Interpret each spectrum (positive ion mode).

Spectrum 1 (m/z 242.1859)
84.0808 [0.176] "C5H10N+" / 85.0396 [0.044] "C3H5N2O+" /
86.0600 [0.136] "C4H8NO+" / 86.0964 [0.204] "C5H12N+" /
112.0755 [0.140] "C6H10NO+" / 113.1071 [0.050] "C6H13N2+" /
115.0864 [0.072] "C5H11N2O+" / 129.1020 [0.304] "C6H13N2O+" /
140.0705 [0.089] "C7H10NO2+" / 141.1019 [0.185] "C7H13N2O+" /
145.1333 [0.092] "C7H17N2O+ (C5H7NO lost)" / 169.0969 [0.065] "C8H13N2O2+ (C4H11N lost)" /
171.0762 [0.048] / 183.1490 [0.227] "C10H19N2O+ (C2H5NO lost)" /
197.1646 [0.203] "C11H21N2O+ (CH3NO lost)" / 211.1439 [0.091] "C11H19N2O2+ (CH5N lost)" /
225.1595 [1.000] "C12H21N2O2+ (NH3 lost)" / 242.1860 [0.792] "C12H24N3O2+ (precursor)"
Annotation?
Ion C12H24N3O2+, likely [M+H]+ of C12H23N3O2; structure open. Eluted at 35 s.
Structure candidates for C12H23N3O2 [M+H]+, most likely first: 3-(4-aminobutyl)-6-(2-methylpropyl)piperazine-2,5-dione, CC(C)CC1NC(=O)C(CCCCN)NC1=O: 25%; other: 75%

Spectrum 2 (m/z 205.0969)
82.0288 [0.025] / 84.0446 [0.011] /
91.0541 [0.044] "C7H7+" / 103.0541 [0.032] /
114.0421 [0.042] / 118.0649 [0.015] /
120.0806 [1.000] "C8H10N+ (C3H3NO2 lost)" / 131.0490 [0.091] "C9H7O+ (C2H6N2O lost)" /
132.0806 [0.180] "C9H10N+ (C2H3NO2 lost)" / 146.0601 [0.031] /
148.0755 [0.049] "C9H10NO+ (C2H3NO lost)" / 160.0755 [0.071] "C10H10NO+ (CH3NO lost)" /
163.0863 [0.031] / 177.1019 [0.213] "C10H13N2O+ (CO lost)" /
187.0858 [0.030] / 188.0700 [0.057] "C11H10NO2+ (NH3 lost)" /
205.0963 [0.395] "C11H13N2O2+ (precursor)"
Annotation?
Composition C11H13N2O2+; not identified further. Likely class: Carboxylic acids and derivatives. Eluted at 81 s.

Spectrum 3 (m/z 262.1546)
86.0601 [0.231] "C4H8NO+" / 87.0634 [0.075] /
109.0760 [0.261] "C6H9N2+" / 110.0600 [0.041] "C6H8NO+" /
114.0550 [0.116] "C5H8NO2+" / 115.0585 [0.055] /
120.0808 [0.638] "C8H10N+" / 121.0842 [0.560] /
126.0913 [0.056] "C7H12NO+" / 149.0710 [0.062] "C8H9N2O+" /
171.0727 [0.039] / 177.1023 [0.046] "C10H13N2O+ (C4H7NO lost)" /
177.1386 [0.152] "C11H17N2+ (C3H3NO2 lost)" / 217.0969 [0.041] "C12H13N2O2+ (C2H7N lost)" /
217.1340 [0.035] "C13H17N2O+ (CH3NO lost)" / 234.1321 [0.054] /
234.1601 [0.298] "C13H20N3O+ (CO lost)" / 262.1549 [1.000] "C14H20N3O2+ (precursor)"
Identity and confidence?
Ion C14H20N3O2+, likely [M+H]+ of C14H19N3O2; structure open. Eluted at 113 s.
Structure candidates for C14H19N3O2 [M+H]+, most likely first: CC(C)CC1C(=O)NCC(=O)N1Cc1ccccn1: 6%; 6,6-diethyl-1-(pyridin-2-ylmethyl)piperazine-2,5-dione, CCC1(CC)C(=O)NCC(=O)N1Cc1ccccn1: 4%; 6-butan-2-yl-1-(pyridin-2-ylmethyl)piperazine-2,5-dione, CCC(C)C1C(=O)NCC(=O)N1Cc1ccccn1: 3%; other: 87%

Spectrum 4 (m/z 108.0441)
80.0496 [0.528] "C5H6N+ (CO lost)" / 93.0574 [0.039] /
101.0177 [0.009] / 108.0443 [1.000] "C6H6NO+ (precursor)"
Which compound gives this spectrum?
Composition C6H6NO+; not identified further. May be an in-source fragment. Eluted at 137 s.

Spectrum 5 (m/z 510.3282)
86.0600 [0.089] "C4H8NO+" / 86.0964 [0.319] "C5H12N+" /
115.0866 [0.081] "C5H11N2O+" / 116.0705 [0.359] "C5H10NO2+" /
120.0808 [0.065] "C8H10N+" / 127.0865 [0.075] "C6H11N2O+" /
129.1022 [0.073] "C6H13N2O+" / 136.0758 [0.050] "C8H10NO+" /
155.0814 [0.052] "C7H11N2O2+" / 169.0972 [0.050] "C8H13N2O2+" /
183.1491 [0.829] "C10H19N2O+" / 187.1074 [0.093] "C8H15N2O3+" /
211.1440 [1.000] "C11H19N2O2+" / 213.1229 [0.055] "C10H17N2O3+" /
282.1813 [0.091] "C14H24N3O3+" / 324.2278 [0.527] "C17H30N3O3+" /
367.2700 [0.130] "C19H35N4O3+" / 395.2655 [0.415] "C20H35N4O4+"
Best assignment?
Ion C25H44N5O6+, likely [M+H]+ of C25H43N5O6; structure open. Likely class: Polypeptides. Eluted at 141 s.

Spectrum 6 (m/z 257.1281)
86.0964 [0.042] "C5H12N+" / 91.0543 [0.006] /
102.0914 [0.027] "C5H12NO+" / 123.1166 [0.008] /
131.0494 [0.008] / 133.0756 [0.011] /
151.0864 [0.026] "C8H11N2O+" / 161.0708 [0.086] "C9H9N2O+ (C6H8O lost)" /
163.0872 [0.009] / 179.0815 [0.431] "C9H11N2O2+ (C6H6 lost)" /
211.1242 [0.009] / 212.1074 [0.006] /
215.1181 [0.009] / 229.1339 [0.007] /
239.1178 [0.022] "C15H15N2O+ (H2O lost)" / 239.1553 [0.006] /
240.1386 [0.012] / 257.1284 [1.000] "C15H17N2O2+ (precursor)"
Best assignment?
Composition C15H17N2O2+; not identified further. Eluted at 153 s.

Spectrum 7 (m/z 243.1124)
82.0652 [0.014] "C5H8N+" / 84.0445 [0.020] "C4H6NO+" /
86.0965 [0.042] / 96.0445 [0.024] "C5H6NO+" /
132.0805 [0.019] "C9H10N+" / 132.1017 [0.031] /
165.0547 [0.005] / 197.1082 [0.011] /
197.1285 [0.027] / 198.0913 [0.005] "C13H12NO+ (CH3NO lost)" /
201.1024 [0.010] "C12H13N2O+ (C2H2O lost)" / 215.1179 [0.051] "C13H15N2O+ (CO lost)" /
243.1125 [1.000] "C14H15N2O2+ (precursor)"
Identity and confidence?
Composition C14H15N2O2+; not identified further. Eluted at 156 s.
Structure candidates, most likely first: cyclo(6,7-en-Pro-Phe), O=C1NC(Cc2ccccc2)C(=O)N2CCC=C12 as [M+H]+: 7%; O=C1NC2(CC2)C(=O)N2Cc3ccccc3CC12 as [M+H]+: 5%; NC(CCC(=O)O)C(=O)Cc1c[nH]c2ccccc12 as [M+H-H2O]+ (in silico): 3%; other: 85%

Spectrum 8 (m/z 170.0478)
86.0600 [0.014] / 87.9558 [0.021] /
88.9681 [0.019] / 92.0495 [0.054] "C6H6N+ (CH3ClN2 lost)" /
93.0570 [0.025] / 105.9668 [0.016] /
110.0603 [0.017] / 124.0758 [0.015] /
125.0706 [0.022] / 128.0260 [0.153] "C6H7ClN+ (CH2N2 lost)" /
128.0818 [0.026] / 128.9506 [0.135] /
129.0657 [0.019] / 146.9614 [0.194] /
152.0701 [0.026] / 153.0214 [0.464] "C7H6ClN2+ (NH3 lost)" /
161.0882 [0.013] / 170.0478 [1.000] "C7H9ClN3+ (precursor)"
Identity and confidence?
Ion C7H9ClN3+, likely [M+H]+ of C7H8ClN3; structure open. Likely class: Benzene and substituted derivatives. Eluted at 185 s.
Structure candidates for C7H8ClN3 [M+H]+, most likely first: 4-chlorophenylguanidine, N=C(N)Nc1ccc(Cl)cc1: 39%; 2-(2-chlorophenyl)guanidine, NC(N)=Nc1ccccc1Cl: 13%; other: 48%

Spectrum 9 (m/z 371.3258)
95.0852 [0.011] / 139.9060 [0.013] /
154.0775 [0.119] / 198.9347 [0.019] /
211.2061 [0.015] / 214.9450 [0.013] /
216.9451 [0.033] / 234.9549 [0.010] /
268.2630 [1.000] "C17H34NO+" / 274.9661 [0.012] /
276.9811 [0.029]
Best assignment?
Composition C21H43N2O3+; not identified further. Eluted at 268 s.

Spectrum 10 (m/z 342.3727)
80.9477 [0.007] / 83.0856 [0.124] "C6H11+" /
97.1011 [0.062] "C7H13+" / 156.1471 [0.005] /
175.0960 [0.007] / 186.2215 [0.302] "C12H28N+" /
324.2876 [0.017] / 342.3728 [1.000] "C22H48NO+ (precursor)"
Annotation?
Composition C22H48NO+; not identified further. Eluted at 297 s.
Structure candidates for C22H48NO [M]+, most likely first: CCCCCCCCCC[N+](C)(C)CCCCCCCCCCO (in silico): 13%; decyl-(2-hydroxydecyl)-dimethylazanium, CCCCCCCCCC[N+](C)(C)CC(O)CCCCCCCC: 8%; other: 79%

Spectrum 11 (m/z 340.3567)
76.0394 [0.021] / 81.0699 [0.027] /
85.0647 [0.022] / 91.0543 [0.009] /
95.0855 [0.027] / 99.0804 [0.159] "C6H11O+" /
155.1429 [0.700] "C10H19O+" / 186.2214 [0.071] "C12H28N+" /
235.0960 [0.047] / 267.1216 [0.010] /
277.2140 [0.007] / 340.3573 [1.000] "C22H46NO+ (precursor)"
What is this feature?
Composition C22H46NO+; not identified further. Eluted at 299 s.

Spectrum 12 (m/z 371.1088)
91.0542 [0.197] "C7H7+" / 109.0647 [0.244] "C7H9O+" /
119.0602 [0.073] "C7H7N2+" / 124.0518 [0.048] /
134.0961 [0.055] "C9H12N+" / 139.9063 [0.045] /
154.0320 [0.049] "C7H8NOS+" / 154.0776 [0.468] "C12H10+•" /
155.0160 [1.000] "C7H7O2S+" / 182.0633 [0.127] "C9H12NOS+" /
196.9347 [0.061] / 198.0584 [0.047] "C9H12NO2S+" /
198.9347 [0.075] / 214.9449 [0.076] /
216.9455 [0.134] / 274.9816 [0.058] /
276.9813 [0.096] / 354.0829 [0.154] "C16H20NO4S2+ (NH3 lost)"
Identity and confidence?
Ion C16H23N2O4S2+, likely [M+NH4]+ of C16H19NO4S2; structure open. Likely class: Benzene and substituted derivatives. Eluted at 300 s.
Structure candidates for C16H19NO4S2 [M+NH4]+, most likely first: CCN(S(=O)(=O)c1ccc(C)cc1)S(=O)(=O)c1ccc(C)cc1: 49%; CCN(S(=O)(=O)c1ccccc1C)S(=O)(=O)c1ccccc1C: 10%; other: 41%

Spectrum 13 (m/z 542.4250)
85.1012 [0.199] "C6H13+" / 87.0441 [0.048] "C4H7O2+" /
89.0597 [1.000] "C4H9O2+" / 97.1010 [0.016] "C7H13+" /
99.1169 [0.028] "C7H15+" / 107.0701 [0.017] "C4H11O3+" /
117.0911 [0.046] "C6H13O2+" / 133.0858 [0.525] "C6H13O3+" /
155.1794 [0.035] "C11H23+" / 177.1121 [0.219] "C8H17O4+" /
200.9516 [0.038] / 221.1382 [0.018] "C10H21O5+" /
243.2312 [0.049] "C15H31O2+" / 283.1743 [0.018] "C12H27O7+" /
287.2587 [0.040] / 371.2290 [0.065] "C16H35O9+" /
525.3976 [0.104] "C27H57O9+ (NH3 lost)" / 542.4249 [0.015] "C27H60NO9+ (precursor)"
Best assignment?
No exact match. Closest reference: Polidocanol, CCCCCCCCCCCCOCCOCCOCCOCCOCCOCCOCCOCCOCCO ([M+NH4]+ 600.4681), shifted by -58.0419 (-C3H6O). So [M+NH4]+ of C27H56O9. The link is tentative. Eluted at 326 s.

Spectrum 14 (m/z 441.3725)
81.0701 [0.733] "C6H9+" / 90.9767 [0.413] /
93.0699 [0.470] "C7H9+" / 95.0855 [1.000] "C7H11+" /
107.0855 [0.652] "C8H11+" / 109.1012 [0.958] "C8H13+" /
119.0855 [0.457] "C9H11+" / 121.1012 [0.711] "C9H13+" /
123.1170 [0.445] "C9H15+" / 133.1014 [0.357] "C10H13+" /
135.1167 [0.649] "C10H15+" / 147.1169 [0.514] "C11H15+" /
149.1325 [0.592] "C11H17+" / 159.1165 [0.302] "C12H15+" /
161.1324 [0.354] "C12H17+" / 187.1482 [0.516] "C14H19+" /
203.1789 [0.307] "C15H23+" / 423.3616 [0.437] "C30H47O+ (H2O lost)"
What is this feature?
Composition C30H49O2+; not identified further. Likely class: Prenol lipids. Eluted at 411 s.

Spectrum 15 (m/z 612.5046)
85.1011 [0.103] "C6H13+" / 89.0597 [1.000] /
91.9109 [0.052] / 133.0859 [0.592] /
177.1122 [0.259] / 371.2305 [0.077] /
460.6869 [0.062]
Which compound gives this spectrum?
Ion C32H70NO9+, likely [M+NH4]+ of C32H66O9; structure open. Eluted at 417 s.
Structure candidates for C32H66O9 [M+NH4]+, most likely first: CCCCCCCCCCCCCCCCOCCOCCOCCOCCOCCOCCOCCOCCO: 49%; CCCCCCCCCCCCCCC(C)OCCOCCOCCOCCOCCOCCOCCOCCO (in silico): 3%; other: 48%

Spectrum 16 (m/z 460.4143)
81.0700 [0.533] "C6H9+" / 83.0854 [0.108] "C6H11+" /
93.0699 [0.240] "C7H9+" / 95.0855 [0.605] "C7H11+" /
105.0699 [0.120] "C8H9+" / 107.0855 [0.443] "C8H11+" /
109.1012 [0.493] "C8H13+" / 119.0855 [1.000] "C9H11+" /
121.1012 [0.352] "C9H13+" / 123.1169 [0.274] "C9H15+" /
133.1012 [0.156] "C10H13+" / 135.0806 [0.190] "C9H11O+" /
135.1167 [0.434] "C10H15+" / 137.1327 [0.113] "C10H17+" /
147.1167 [0.150] "C11H15+" / 149.1323 [0.227] "C11H17+" /
161.1324 [0.149] "C12H17+" / 348.1804 [0.118]
Which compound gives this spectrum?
Ion C30H54NO2+, likely [M+NH4]+ of C30H50O2; structure open. Likely class: Prenol lipids. Eluted at 451 s.
Structure candidates for C30H50O2 [M+NH4]+, most likely first: diepoxysqualene, CC(=CCCC=C(C)CCC=C(C)CCC1OC1(C)C)CCC=C(C)CCC1OC1(C)C: 20%; CC(=CCCC=C(C)CCC1OC1(C)C)CCC=C(C)CCC=C(C)CCC1OC1(C)C: 3%; other: 77%

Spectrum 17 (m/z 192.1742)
86.0965 [0.043] "C5H12N+" / 91.0541 [0.693] "C7H7+" /
100.1119 [0.316] "C6H14N+ (C7H8 lost)" / 101.1200 [0.007] /
119.0491 [0.017] / 133.0645 [0.013] /
181.9787 [0.008] / 192.1745 [1.000] "C13H22N+ (precursor)"
What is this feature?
Composition C13H22N+; not identified further. Likely class: Benzene and substituted derivatives. Eluted at 572 s.

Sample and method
Organism or sample type: Homo sapiens
Instrument: Q Exactive
Preparation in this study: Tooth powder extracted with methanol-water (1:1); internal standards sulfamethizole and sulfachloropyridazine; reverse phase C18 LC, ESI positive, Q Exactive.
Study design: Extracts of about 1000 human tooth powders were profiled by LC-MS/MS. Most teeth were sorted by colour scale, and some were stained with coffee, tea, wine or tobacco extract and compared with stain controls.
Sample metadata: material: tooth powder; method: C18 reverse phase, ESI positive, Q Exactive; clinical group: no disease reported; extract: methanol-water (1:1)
Title: phase2 1000 teeth
